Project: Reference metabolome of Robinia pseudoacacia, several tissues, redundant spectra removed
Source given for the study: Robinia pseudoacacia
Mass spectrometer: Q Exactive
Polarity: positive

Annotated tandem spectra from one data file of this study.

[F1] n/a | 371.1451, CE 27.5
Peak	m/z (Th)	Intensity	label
1	192.0656	100	C10H10NO3+
2	209.0921	99	C10H13N2O3+
3	94.0657	77	C6H8N+
4	85.0291	67	C4H5O2+
5	146.0602	57	C9H8NO+
6	136.0757	47	C8H10NO+
7	136.0619	29
8	147.0444	29	C9H7O2+
9	120.0447	28	C7H6NO+
10	97.0290	27	C5H5O2+
Annotation: C16H23N2O8+; most likely C16H22N2O8 as [M+H]+. No structure assigned. Confidence 0.98.
Ranked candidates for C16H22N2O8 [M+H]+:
  NC(CC(=O)c1ccccc1NC1OC(CO)C(O)C(O)C1O)C(=O)O, p=0.45
  none of these, p=0.55

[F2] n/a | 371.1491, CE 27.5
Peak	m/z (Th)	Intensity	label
1	227.1067	100	C15H15O2+
2	199.1118	84	C14H15O+
3	245.1174	66	C15H17O3+
4	212.0832	33	C14H12O2+•
5	171.0805	29	C12H11O+
6	156.0935	26	C12H12+•
7	97.0290	26	C5H5O2+
8	135.0806	25	C9H11O+
9	185.0962	24	C13H13O+
10	209.0964	22	C15H13O+
Annotation: Level 4: C21H23O6+.

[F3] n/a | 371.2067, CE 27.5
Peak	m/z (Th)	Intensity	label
1	209.1538	100	C13H21O2+
2	191.1433	59	C13H19O+
3	119.0859	56	C9H11+
4	121.1015	30	C9H13+
5	107.0860	17	C8H11+
6	167.0705	15	C9H11O3+
7	59.0500	14	C3H7O+
8	93.0705	10	C7H9+
9	163.1481	9	C12H19+
10	85.0292	9	C4H5O2+
Annotation: C19H31O7+; most likely C19H30O7 as [M+H]+. No structure assigned. Confidence 0.86.
